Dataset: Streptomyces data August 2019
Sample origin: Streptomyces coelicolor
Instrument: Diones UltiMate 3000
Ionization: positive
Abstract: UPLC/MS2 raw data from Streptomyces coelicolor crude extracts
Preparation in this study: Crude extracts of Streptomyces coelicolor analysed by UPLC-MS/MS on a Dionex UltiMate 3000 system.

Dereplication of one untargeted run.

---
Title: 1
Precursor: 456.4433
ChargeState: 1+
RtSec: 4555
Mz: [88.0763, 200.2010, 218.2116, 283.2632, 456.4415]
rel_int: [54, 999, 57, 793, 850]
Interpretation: Formula C28H57NO3 ([M+H]+), rings plus double bonds: 1. No structure assigned.
Peak assignments: 456.4415: C28H58NO3+ (precursor); 283.2632: C18H35O2+; 218.2116: C12H28NO2+; 200.2010: C12H26NO+; 88.0763: C4H10NO+

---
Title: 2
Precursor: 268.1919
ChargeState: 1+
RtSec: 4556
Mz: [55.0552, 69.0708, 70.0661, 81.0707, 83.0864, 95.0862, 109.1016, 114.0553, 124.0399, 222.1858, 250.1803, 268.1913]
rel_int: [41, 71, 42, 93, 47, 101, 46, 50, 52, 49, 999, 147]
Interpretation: The ion is C15H26NO3+. Confidence 0.99.
Peak assignments: 268.1913: C15H26NO3+ (precursor); 250.1803: C15H24NO2+ (H2O lost); 222.1858: C14H24NO+ (CH2O2 lost); 124.0399: C6H6NO2+; 114.0553: C5H8NO2+; 109.1016: C8H13+; 95.0862: C7H11+; 83.0864: C6H11+; 81.0707: C6H9+; 70.0661: C4H8N+; 69.0708: C5H9+; 55.0552: C4H7+

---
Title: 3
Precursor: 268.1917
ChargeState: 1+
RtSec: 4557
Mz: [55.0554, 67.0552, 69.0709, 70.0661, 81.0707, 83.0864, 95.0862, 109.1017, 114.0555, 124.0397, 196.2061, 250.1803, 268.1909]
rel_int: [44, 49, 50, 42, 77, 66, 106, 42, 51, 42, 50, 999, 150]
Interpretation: The ion is C15H26NO3+. Confidence 0.99.
Peak assignments: 268.1909: C15H26NO3+ (precursor); 250.1803: C15H24NO2+ (H2O lost); 196.2061: C13H26N+ (C2O3 lost); 124.0397: C6H6NO2+; 114.0555: C5H8NO2+; 109.1017: C8H13+; 95.0862: C7H11+; 83.0864: C6H11+; 81.0707: C6H9+; 70.0661: C4H8N+; 69.0709: C5H9+; 67.0552: C5H7+

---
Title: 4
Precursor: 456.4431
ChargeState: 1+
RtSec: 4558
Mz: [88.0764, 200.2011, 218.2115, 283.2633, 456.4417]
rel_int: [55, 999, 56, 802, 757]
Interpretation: Formula C28H57NO3 ([M+H]+), rings plus double bonds: 1. No structure assigned.
Peak assignments: 456.4417: C28H58NO3+ (precursor); 283.2633: C18H35O2+; 218.2115: C12H28NO2+; 200.2011: C12H26NO+; 88.0764: C4H10NO+

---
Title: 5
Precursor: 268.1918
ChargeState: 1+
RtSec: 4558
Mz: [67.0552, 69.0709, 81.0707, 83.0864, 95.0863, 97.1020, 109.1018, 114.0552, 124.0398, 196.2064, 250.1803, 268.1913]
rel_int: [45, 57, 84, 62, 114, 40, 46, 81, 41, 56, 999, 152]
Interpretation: The ion is C15H26NO3+. Confidence 0.99.
Peak assignments: 268.1913: C15H26NO3+ (precursor); 250.1803: C15H24NO2+ (H2O lost); 196.2064: C13H26N+ (C2O3 lost); 124.0398: C6H6NO2+; 114.0552: C5H8NO2+; 109.1018: C8H13+; 97.1020: C7H13+; 95.0863: C7H11+; 83.0864: C6H11+; 81.0707: C6H9+; 69.0709: C5H9+; 67.0552: C5H7+

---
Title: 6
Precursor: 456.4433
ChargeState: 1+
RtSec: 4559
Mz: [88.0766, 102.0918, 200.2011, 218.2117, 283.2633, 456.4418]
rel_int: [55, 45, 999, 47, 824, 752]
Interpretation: Formula C28H57NO3 ([M+H]+), rings plus double bonds: 1. No structure assigned.
Peak assignments: 456.4418: C28H58NO3+ (precursor); 283.2633: C18H35O2+; 218.2117: C12H28NO2+; 200.2011: C12H26NO+; 102.0918: C5H12NO+; 88.0766: C4H10NO+

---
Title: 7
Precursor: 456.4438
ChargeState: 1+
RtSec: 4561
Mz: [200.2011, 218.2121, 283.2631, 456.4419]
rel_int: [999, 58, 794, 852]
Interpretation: Level 4: C28H57NO3 | [M+H]+.
Peak assignments: 456.4419: C28H58NO3+ (precursor); 283.2631: C18H35O2+; 218.2121: C12H28NO2+; 200.2011: C12H26NO+

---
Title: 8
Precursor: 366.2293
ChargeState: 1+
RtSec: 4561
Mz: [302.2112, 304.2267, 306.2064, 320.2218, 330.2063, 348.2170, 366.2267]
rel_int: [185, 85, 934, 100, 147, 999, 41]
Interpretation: Likely formula C20H31NO5 ([M+H]+, ion C20H32NO5+). Confidence 0.72.
Peak assignments: 366.2267: C20H32NO5+ (precursor); 348.2170: C20H30NO4+ (H2O lost); 330.2063: C20H28NO3+ (2 H2O lost); 320.2218: C19H30NO3+ (CH2O2 lost); 306.2064: C18H28NO3+ (C2H4O2 lost); 304.2267: C19H30NO2+ (CH2O3 lost); 302.2112: C19H28NO2+ (CH2O2 + H2O lost)

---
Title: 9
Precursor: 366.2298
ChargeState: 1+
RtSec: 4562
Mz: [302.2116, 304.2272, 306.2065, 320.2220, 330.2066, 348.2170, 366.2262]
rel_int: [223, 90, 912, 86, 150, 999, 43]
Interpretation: Likely formula C20H31NO5 ([M+H]+, ion C20H32NO5+). Confidence 0.72.
Peak assignments: 366.2262: C20H32NO5+ (precursor); 348.2170: C20H30NO4+ (H2O lost); 330.2066: C20H28NO3+ (2 H2O lost); 320.2220: C19H30NO3+ (CH2O2 lost); 306.2065: C18H28NO3+ (C2H4O2 lost); 304.2272: C19H30NO2+ (CH2O3 lost); 302.2116: C19H28NO2+ (CH2O2 + H2O lost)

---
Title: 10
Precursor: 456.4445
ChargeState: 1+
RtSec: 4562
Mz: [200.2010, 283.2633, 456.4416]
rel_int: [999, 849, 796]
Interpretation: Formula only (level 4): C28H57NO3, [M+H]+.
Peak assignments: 456.4416: C28H58NO3+ (precursor); 283.2633: C18H35O2+; 200.2010: C12H26NO+

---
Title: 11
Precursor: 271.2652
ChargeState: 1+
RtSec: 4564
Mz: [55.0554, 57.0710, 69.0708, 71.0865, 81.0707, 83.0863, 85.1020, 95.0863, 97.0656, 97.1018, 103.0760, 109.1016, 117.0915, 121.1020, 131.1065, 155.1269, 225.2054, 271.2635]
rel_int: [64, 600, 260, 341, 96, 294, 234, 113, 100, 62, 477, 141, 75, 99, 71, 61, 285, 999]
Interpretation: Likely formula C17H34O2 ([M+H]+, ion C17H35O2+). Class: Fatty Acyls. Confidence 0.95.
Peak assignments: 271.2635: C17H35O2+ (precursor); 131.1065: C7H15O2+; 121.1020: C9H13+; 117.0915: C6H13O2+; 109.1016: C8H13+; 103.0760: C5H11O2+; 97.1018: C7H13+; 97.0656: C6H9O+; 95.0863: C7H11+; 85.1020: C6H13+; 83.0863: C6H11+; 81.0707: C6H9+; 71.0865: C5H11+; 69.0708: C5H9+; 57.0710: C4H9+
Candidates for C17H34O2 [M+H]+, with the chance of each: Methyl hexadecanoate, CCCCCCCCCCCCCCCC(=O)OC 0.37; not listed 0.63

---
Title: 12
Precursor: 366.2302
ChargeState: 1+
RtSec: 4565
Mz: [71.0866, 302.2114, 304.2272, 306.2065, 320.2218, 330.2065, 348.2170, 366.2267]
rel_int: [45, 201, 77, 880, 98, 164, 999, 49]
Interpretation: Likely formula C20H31NO5 ([M+H]+, ion C20H32NO5+). Confidence 0.72.
Peak assignments: 366.2267: C20H32NO5+ (precursor); 348.2170: C20H30NO4+ (H2O lost); 330.2065: C20H28NO3+ (2 H2O lost); 320.2218: C19H30NO3+ (CH2O2 lost); 306.2065: C18H28NO3+ (C2H4O2 lost); 304.2272: C19H30NO2+ (CH2O3 lost); 302.2114: C19H28NO2+ (CH2O2 + H2O lost); 71.0866: C5H11+

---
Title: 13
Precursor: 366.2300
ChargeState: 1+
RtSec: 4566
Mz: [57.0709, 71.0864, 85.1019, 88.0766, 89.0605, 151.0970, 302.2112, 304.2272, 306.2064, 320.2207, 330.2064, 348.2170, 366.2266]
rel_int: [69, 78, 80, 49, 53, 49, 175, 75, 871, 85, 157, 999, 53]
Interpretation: Likely formula C20H31NO5 ([M+H]+, ion C20H32NO5+). Confidence 0.72.
Peak assignments: 366.2266: C20H32NO5+ (precursor); 348.2170: C20H30NO4+ (H2O lost); 330.2064: C20H28NO3+ (2 H2O lost); 306.2064: C18H28NO3+ (C2H4O2 lost); 304.2272: C19H30NO2+ (CH2O3 lost); 302.2112: C19H28NO2+ (CH2O2 + H2O lost); 151.0970: C6H15O4+; 88.0766: C4H10NO+; 85.1019: C6H13+; 71.0864: C5H11+; 57.0709: C4H9+

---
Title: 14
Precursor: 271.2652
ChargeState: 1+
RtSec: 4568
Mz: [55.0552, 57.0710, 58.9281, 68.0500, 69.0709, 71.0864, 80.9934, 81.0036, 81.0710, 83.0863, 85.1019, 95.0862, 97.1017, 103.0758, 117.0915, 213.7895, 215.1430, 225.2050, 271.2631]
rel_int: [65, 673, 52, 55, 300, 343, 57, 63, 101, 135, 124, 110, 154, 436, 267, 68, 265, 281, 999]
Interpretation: Likely formula C17H34O2 ([M+H]+, ion C17H35O2+). Confidence 0.96.
Peak assignments: 271.2631: C17H35O2+ (precursor); 117.0915: C6H13O2+; 103.0758: C5H11O2+; 97.1017: C7H13+; 95.0862: C7H11+; 85.1019: C6H13+; 83.0863: C6H11+; 81.0710: C6H9+; 71.0864: C5H11+; 69.0709: C5H9+; 57.0710: C4H9+; 55.0552: C4H7+

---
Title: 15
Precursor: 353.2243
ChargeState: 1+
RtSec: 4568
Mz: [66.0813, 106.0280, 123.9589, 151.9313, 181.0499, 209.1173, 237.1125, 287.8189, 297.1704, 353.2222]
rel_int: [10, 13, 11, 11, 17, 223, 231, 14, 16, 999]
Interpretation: Unknown.

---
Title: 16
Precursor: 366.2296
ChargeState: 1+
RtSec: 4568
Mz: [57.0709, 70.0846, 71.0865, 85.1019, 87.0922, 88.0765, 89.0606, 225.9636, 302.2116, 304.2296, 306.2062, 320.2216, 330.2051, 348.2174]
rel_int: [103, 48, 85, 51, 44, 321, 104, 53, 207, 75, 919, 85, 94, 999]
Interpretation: Likely formula C20H31NO5 ([M+H]+, ion C20H32NO5+). Confidence 0.70.
Peak assignments: 348.2174: C20H30NO4+ (H2O lost); 320.2216: C19H30NO3+ (CH2O2 lost); 306.2062: C18H28NO3+ (C2H4O2 lost); 304.2296: C19H30NO2+ (CH2O3 lost); 302.2116: C19H28NO2+ (CH2O2 + H2O lost); 88.0765: C4H10NO+; 85.1019: C6H13+; 71.0865: C5H11+; 57.0709: C4H9+

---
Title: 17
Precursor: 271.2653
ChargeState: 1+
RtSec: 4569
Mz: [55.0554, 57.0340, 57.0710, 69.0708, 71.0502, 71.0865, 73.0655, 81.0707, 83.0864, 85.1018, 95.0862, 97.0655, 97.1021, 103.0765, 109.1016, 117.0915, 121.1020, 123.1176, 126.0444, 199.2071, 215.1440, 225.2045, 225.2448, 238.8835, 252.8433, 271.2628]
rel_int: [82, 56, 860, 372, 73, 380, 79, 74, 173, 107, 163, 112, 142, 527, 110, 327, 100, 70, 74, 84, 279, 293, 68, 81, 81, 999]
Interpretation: Likely formula C17H34O2 ([M+H]+, ion C17H35O2+). Class: Fatty Acyls. Confidence 0.94.
Peak assignments: 271.2628: C17H35O2+ (precursor); 199.2071: C13H27O+ (C4H8O lost); 123.1176: C9H15+; 121.1020: C9H13+; 117.0915: C6H13O2+; 109.1016: C8H13+; 103.0765: C5H11O2+; 97.1021: C7H13+; 97.0655: C6H9O+; 95.0862: C7H11+; 85.1018: C6H13+; 83.0864: C6H11+; 81.0707: C6H9+; 73.0655: C4H9O+; 71.0865: C5H11+; 71.0502: C4H7O+; 69.0708: C5H9+; 57.0710: C4H9+; 57.0340: C3H5O+
Candidates for C17H34O2 [M+H]+, with the chance of each: Methyl hexadecanoate, CCCCCCCCCCCCCCCC(=O)OC 0.36; not listed 0.64

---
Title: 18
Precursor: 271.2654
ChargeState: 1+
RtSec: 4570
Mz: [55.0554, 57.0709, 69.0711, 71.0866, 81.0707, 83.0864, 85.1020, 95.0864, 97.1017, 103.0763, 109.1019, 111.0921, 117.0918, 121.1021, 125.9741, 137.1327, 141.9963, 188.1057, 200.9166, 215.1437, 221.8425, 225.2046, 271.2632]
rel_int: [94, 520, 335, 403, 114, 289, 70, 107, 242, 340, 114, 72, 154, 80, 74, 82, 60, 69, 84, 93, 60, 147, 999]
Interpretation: Likely formula C17H34O2 ([M+H]+, ion C17H35O2+). Class: Fatty Acyls. Confidence 0.95.
Peak assignments: 271.2632: C17H35O2+ (precursor); 137.1327: C10H17+; 121.1021: C9H13+; 117.0918: C6H13O2+; 109.1019: C8H13+; 103.0763: C5H11O2+; 97.1017: C7H13+; 95.0864: C7H11+; 85.1020: C6H13+; 83.0864: C6H11+; 81.0707: C6H9+; 71.0866: C5H11+; 57.0709: C4H9+; 55.0554: C4H7+

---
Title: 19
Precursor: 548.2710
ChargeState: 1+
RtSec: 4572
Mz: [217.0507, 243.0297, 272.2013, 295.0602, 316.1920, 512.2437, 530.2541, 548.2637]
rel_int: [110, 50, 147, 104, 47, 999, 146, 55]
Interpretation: Unassigned.

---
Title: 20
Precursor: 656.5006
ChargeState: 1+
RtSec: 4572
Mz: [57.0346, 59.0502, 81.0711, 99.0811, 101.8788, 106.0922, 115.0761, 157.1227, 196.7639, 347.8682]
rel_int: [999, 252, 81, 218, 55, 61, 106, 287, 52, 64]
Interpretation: Likely formula C33H66O11 ([M+NH4]+, ion C33H70NO11+). Class: Organooxygen compounds. Confidence 0.95.
Peak assignments: 157.1227: C9H17O2+; 115.0761: C6H11O2+; 99.0811: C6H11O+; 81.0711: C6H9+; 59.0502: C3H7O+; 57.0346: C3H5O+
Candidates for C33H66O11 [M+NH4]+, with the chance of each: C=CCOCC(C)OCC(C)OCC(C)OCC(C)OCC(C)OCC(C)OCC(C)OCC(C)OCC(C)OCC(C)O (in silico) 0.10; C=CCOC(C)COC(C)COC(C)COC(C)COC(C)COC(C)COC(C)COC(C)COC(C)COC(C)CO (in silico) 0.08; CCC(C)(C)C(=O)OCC(C)OCC(C)OCC(C)OCC(C)OCC(C)OCC(C)OCC(C)OCC(C)OCC(C)O 0.03; C=CCOCCCOCCCOCCCOCCCOCCCOCCCOCCCOCCCOCCCOCC(C)O 0.03; not listed 0.76

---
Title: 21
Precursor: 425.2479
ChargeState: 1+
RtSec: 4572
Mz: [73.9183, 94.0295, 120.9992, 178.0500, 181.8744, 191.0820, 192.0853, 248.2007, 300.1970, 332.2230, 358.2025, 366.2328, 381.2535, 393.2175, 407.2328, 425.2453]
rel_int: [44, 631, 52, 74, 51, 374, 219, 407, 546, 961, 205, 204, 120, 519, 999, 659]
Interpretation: The ion is C25H33N2O4+. Confidence 0.94.
Peak assignments: 425.2453: C25H33N2O4+ (precursor); 407.2328: C25H31N2O3+ (H2O lost); 393.2175: C24H29N2O3+ (CH4O lost); 381.2535: C24H33N2O2+ (CO2 lost); 366.2328: C23H30N2O2+•; 358.2025: C21H28NO4+ (C4H5N lost); 332.2230: C20H30NO3+ (C5H3NO lost); 300.1970: C19H26NO2+; 248.2007: C16H26NO+; 191.0820: C10H11N2O2+; 178.0500: C9H8NO3+; 94.0295: C5H4NO+

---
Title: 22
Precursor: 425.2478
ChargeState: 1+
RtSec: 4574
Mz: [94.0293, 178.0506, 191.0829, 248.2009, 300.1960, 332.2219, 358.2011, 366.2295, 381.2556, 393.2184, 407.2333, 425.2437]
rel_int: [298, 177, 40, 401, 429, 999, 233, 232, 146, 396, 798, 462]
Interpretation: The ion is C25H33N2O4+. Confidence 0.94.
Peak assignments: 425.2437: C25H33N2O4+ (precursor); 407.2333: C25H31N2O3+ (H2O lost); 393.2184: C24H29N2O3+ (CH4O lost); 381.2556: C24H33N2O2+ (CO2 lost); 366.2295: C23H30N2O2+•; 358.2011: C21H28NO4+ (C4H5N lost); 332.2219: C20H30NO3+ (C5H3NO lost); 300.1960: C19H26NO2+; 248.2009: C16H26NO+; 191.0829: C10H11N2O2+; 178.0506: C9H8NO3+; 94.0293: C5H4NO+
